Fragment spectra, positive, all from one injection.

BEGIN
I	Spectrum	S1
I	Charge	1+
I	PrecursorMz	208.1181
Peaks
- 81.034;27 = C5H5O+
- 83.050;18 = C5H7O+
- 85.029;35 = C4H5O2+
- 87.045;14 = C4H7O2+
- 95.050;39 = C6H7O+
- 97.029;17 = C5H5O2+
- 99.045;100 = C5H7O2+
- 104.071;18
- 111.044;43 = C6H7O2+ (C2H11NO3 lost)
- 113.060;36 = C6H9O2+ (C2H9NO3 lost)
- 127.076;45 = C7H11O2+ (CH7NO3 lost)
- 132.066;30
- 141.055;37 = C7H9O3+ (CH9NO2 lost)
- 144.066;18
- 155.070;25 = C8H11O3+ (2 H2O + NH3 lost)
- 159.065;18 = C7H11O4+ (CH7NO lost)
- 173.081;97 = C8H13O4+ (H2O + NH3 lost)
- 208.116;29 = C8H18NO5+ precursor
END
Composition C8H18NO5+; not identified further. It comes off at 0.8 min.

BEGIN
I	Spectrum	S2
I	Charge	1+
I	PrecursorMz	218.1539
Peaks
- 91.055;25 = C7H7+
- 105.070;8 = C8H9+
- 114.092;2 = C6H12NO+
- 117.070;2 = C9H9+
- 126.055;3
- 126.091;3 = C7H12NO+ (C7H8 lost)
- 138.055;3
- 140.107;2 = C8H14NO+ (C6H6 lost)
- 143.085;4 = C11H11+ (C3H9NO lost)
- 145.101;9
- 158.060;3
- 159.117;2 = C12H15+ (C2H5NO lost)
- 169.101;3 = C13H13+ (CH7NO lost)
- 176.107;2 = C11H14NO+ (C3H6 lost)
- 187.112;4 = C13H15O+ (CH5N lost)
- 190.122;4
- 200.106;3
- 218.154;100 = C14H20NO+ precursor
END
Composition C14H20NO+; not identified further. It comes off at 7.6 min.

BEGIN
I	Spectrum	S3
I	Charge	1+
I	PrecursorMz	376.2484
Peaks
- 109.101;18 = C8H13+
- 111.117;22 = C8H15+
- 159.081;21 = C11H11O+
- 203.071;14 = C12H11O3+
- 221.987;14
- 222.982;12
- 223.985;13
- 269.190;12 = C19H25O+
- 285.186;8 = C19H25O2+ (C3H9NO2 lost)
- 295.170;9 = C20H23O2+ (C2H11NO2 lost)
- 301.900;14
- 302.903;39
- 303.898;14
- 313.179;29
- 331.191;100 = C20H27O4+ (C2H7N lost)
- 341.175;17
- 359.186;19
- 376.253;22 = C22H34NO4+ precursor
END
Composition C22H34NO4+; not identified further. It comes off at 8.9 min.

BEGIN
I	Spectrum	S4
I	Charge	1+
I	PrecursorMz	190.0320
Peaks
- 109.011;21 = C6H5S+ (C4H3NO lost)
- 130.065;4
- 135.026;10 = C8H7S+ (C2HNO lost)
- 135.998;7
- 137.006;100 = C7H5OS+ (C3H3N lost)
- 162.001;3
- 162.037;29 = C9H8NS+ (CO lost)
- 163.021;5 = C9H7OS+ (HCN lost)
- 172.022;9 = C10H6NS+ (H2O lost)
- 190.032;38 = C10H8NOS+ precursor
END
Composition C10H8NOS+; not identified further. It comes off at 3.8 min.
Structure candidates for C10H9NO2S [M+H-H2O]+, most likely first: 2-(2-cyanoethylsulfanyl)benzoic acid, N#CCCSc1ccccc1C(=O)O, p=0.09; 2-(1-cyanoethylsulfanyl)benzoic acid, CC(C#N)Sc1ccccc1C(=O)O, p=0.03; other, p=0.88

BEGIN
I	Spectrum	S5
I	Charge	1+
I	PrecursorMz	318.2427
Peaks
- 95.086;3 = C7H11+
- 159.117;3 = C12H15+
- 161.133;3 = C12H17+
- 173.133;5 = C13H17+
- 177.091;3 = C11H13O2+
- 201.163;3
- 221.154;5 = C14H21O2+ (C6H11N lost)
- 229.195;7 = C17H25+ (C3H7NO2 lost)
- 237.112;4
- 241.106;4
- 255.122;6
- 283.118;4
- 289.216;12 = C19H29O2+ (CH3N lost)
- 300.125;3
- 300.162;3
- 301.126;3
- 301.216;3
- 318.243;100 = C20H32NO2+ precursor
END
Composition C20H32NO2+; not identified further. It comes off at 5.4 min.

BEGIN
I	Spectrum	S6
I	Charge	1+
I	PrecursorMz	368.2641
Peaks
- 101.060;100 = C5H9O2+
- 259.169;4
- 269.154;3
- 287.164;8
- 305.175;7
- 315.159;6
- 333.170;13
- 351.143;4
- 351.181;11
END
Ion C17H38NO7+, likely [M+NH4]+ of C17H34O7; structure open. It comes off at 7.1 min.

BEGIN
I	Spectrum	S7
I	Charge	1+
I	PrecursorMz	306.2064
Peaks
- 83.050;33 = C5H7O+
- 143.086;6 = C11H11+
- 145.101;5
- 156.093;6
- 159.117;5 = C12H15+
- 161.096;10 = C11H13O+
- 171.117;100 = C13H15+
- 185.132;12 = C14H17+
- 187.112;11 = C13H15O+
- 189.127;24 = C13H17O+
- 215.107;26
- 229.159;60 = C16H21O+ (C2H7NO2 lost)
- 243.175;7 = C17H23O+ (CH5NO2 lost)
- 253.159;7 = C18H21O+ (2 H2O + NH3 lost)
- 261.185;5
- 271.169;88 = C18H23O2+ (H2O + NH3 lost)
- 289.180;37 = C18H25O3+ (NH3 lost)
- 306.205;8 = C18H28NO3+ precursor
END
Ion C18H28NO3+, likely [M+NH4]+ of C18H24O3; structure open. It comes off at 9.4 min.

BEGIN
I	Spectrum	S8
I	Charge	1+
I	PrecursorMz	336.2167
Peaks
- 109.102;26 = C8H13+
- 133.101;20 = C10H13+
- 137.096;92 = C9H13O+
- 157.101;44
- 159.117;20 = C12H15+
- 173.133;56 = C13H17+
- 187.112;23 = C13H15O+
- 201.127;48 = C14H17O+
- 217.159;96 = C15H21O+
- 245.118;30
- 245.154;100 = C16H21O2+ (C3H9NO2 lost)
- 255.174;45 = C18H23O+ (CH7NO3 lost)
- 273.149;50 = C17H21O3+ (C2H9NO lost)
- 283.170;23 = C19H23O2+ (2 H2O + NH3 lost)
- 301.144;69
- 301.180;67 = C19H25O3+ (H2O + NH3 lost)
- 319.154;84
- 319.191;70 = C19H27O4+ (NH3 lost)
END
Ion C19H30NO4+, likely [M+NH4]+ of C19H26O4; structure open. It comes off at 7.8 min.

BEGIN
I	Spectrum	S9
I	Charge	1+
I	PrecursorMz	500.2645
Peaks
- 93.071;11 = C7H9+
- 97.065;9 = C6H9O+
- 105.070;9 = C8H9+
- 110.060;25
- 119.086;12 = C9H11+
- 143.085;11 = C11H11+
- 147.081;14 = C10H11O+
- 157.101;11
- 165.091;10 = C10H13O2+
- 171.081;38 = C12H11O+
- 183.117;13 = C14H15+
- 185.133;10 = C14H17+
- 209.132;13 = C16H17+
- 211.113;13 = C15H15O+
- 227.143;15
- 237.127;21 = C17H17O+
- 255.138;19 = C17H19O2+
- 500.265;100 = C28H38NO7+ precursor
END
Composition C28H38NO7+; not identified further. It comes off at 9.4 min.

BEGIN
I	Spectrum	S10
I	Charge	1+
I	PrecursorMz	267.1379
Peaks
- 81.071;30 = C6H9+
- 83.086;21 = C6H11+
- 85.065;46 = C5H9O+
- 95.086;54 = C7H11+
- 98.985;28
- 107.086;34 = C8H11+
- 109.102;100 = C8H13+
- 119.086;20 = C9H11+
- 121.101;38 = C9H13+
- 123.117;49
- 135.117;34 = C10H15+
- 161.060;64 = C10H9O2+
- 179.143;16
- 191.180;24
- 193.122;35
- 231.212;16
- 249.129;16 = C18H17O+ (H2O lost)
- 267.138;82 = C18H19O2+ precursor
END
Composition C18H19O2+; not identified further. It comes off at 10.4 min.

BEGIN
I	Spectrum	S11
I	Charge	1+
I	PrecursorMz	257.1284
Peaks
- 94.066;2 = C6H8N+
- 95.086;2
- 109.102;2
- 123.045;2 = C7H7O2+
- 133.102;2
- 164.071;2 = C9H10NO2+ (C6H7N lost)
- 169.102;2
- 170.061;2 = C11H8NO+ (C4H9NO lost)
- 171.117;2
- 172.076;2 = C11H10NO+ (C4H7NO lost)
- 183.117;2
- 187.087;14 = C11H11N2O+ (C4H6O lost)
- 197.133;3
- 200.071;9 = C12H10NO2+ (C3H7N lost)
- 201.079;3
- 215.082;36 = C12H11N2O2+ (C3H6 lost)
- 216.089;2
- 257.129;100 = C15H17N2O2+ precursor
END
[M+H]+ of C15H16N2O2. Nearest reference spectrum IPPD-Q, C1=C(NC(C)C)C(=O)C=C(Nc2ccccc2)C1=O; the fit is partial, so an isomer is as likely. It comes off at 8.9 min.

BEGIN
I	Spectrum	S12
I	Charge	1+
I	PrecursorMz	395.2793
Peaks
- 81.071;8 = C6H9+
- 83.086;11 = C6H11+
- 85.102;20 = C6H13+
- 89.060;100
- 90.064;25
- 95.086;14 = C7H11+
- 109.102;14 = C8H13+
- 121.101;12 = C9H13+
- 133.086;47
- 133.102;12 = C10H13+
- 134.089;18
- 149.024;10 = C8H5O3+
- 195.123;60 = C8H19O5+
- 196.126;33 = C15H16+•
- 209.117;56 = C12H17O3+
- 237.112;66 = C13H17O4+
- 339.218;9 = C19H31O5+ (C4H8 lost)
- 378.329;51
END
Ion C23H39O5+, likely [M+H]+ of C23H38O5; structure open. It comes off at 10.9 min.

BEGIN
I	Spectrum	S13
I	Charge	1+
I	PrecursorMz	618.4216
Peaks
- 81.071;5 = C6H9+
- 83.086;5 = C6H11+
- 91.055;6 = C7H7+
- 93.071;4
- 95.086;9 = C7H11+
- 109.102;57 = C8H13+
- 111.081;3
- 119.086;10 = C9H11+
- 121.102;4
- 133.101;3
- 137.096;5 = C9H13O+
- 155.107;14 = C9H15O2+
- 173.117;13 = C9H17O3+
- 365.232;3
- 383.243;77 = C21H35O6+
- 383.293;4
- 397.259;100 = C22H37O6+
- 537.344;4 = C30H49O8+ (C2H11NO2 lost)
END
Ion C32H60NO10+, likely [M+NH4]+ of C32H56O10; structure open. It comes off at 10.8 min.

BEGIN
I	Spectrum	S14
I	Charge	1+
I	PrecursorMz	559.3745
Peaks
- 81.070;3 = C6H9+
- 83.050;3 = C5H7O+
- 93.070;3 = C7H9+
- 95.086;3 = C7H11+
- 107.086;2 = C8H11+
- 109.066;3 = C7H9O+
- 119.086;4 = C9H11+
- 123.081;3 = C8H11O+
- 131.085;2 = C10H11+
- 135.081;3 = C9H11O+
- 145.101;3
- 147.081;3 = C10H11O+
- 159.117;2 = C12H15+
- 177.091;4 = C11H13O2+
- 523.351;5
- 541.288;3
- 541.365;33 = C32H49N2O5+ (H2O lost)
- 559.374;100 = C32H51N2O6+ precursor
END
Tentative composition C32H51N2O6+. It comes off at 8.0 min.

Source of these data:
Source given for the study: environmental samples
Instrument: Q Exactive
Preparation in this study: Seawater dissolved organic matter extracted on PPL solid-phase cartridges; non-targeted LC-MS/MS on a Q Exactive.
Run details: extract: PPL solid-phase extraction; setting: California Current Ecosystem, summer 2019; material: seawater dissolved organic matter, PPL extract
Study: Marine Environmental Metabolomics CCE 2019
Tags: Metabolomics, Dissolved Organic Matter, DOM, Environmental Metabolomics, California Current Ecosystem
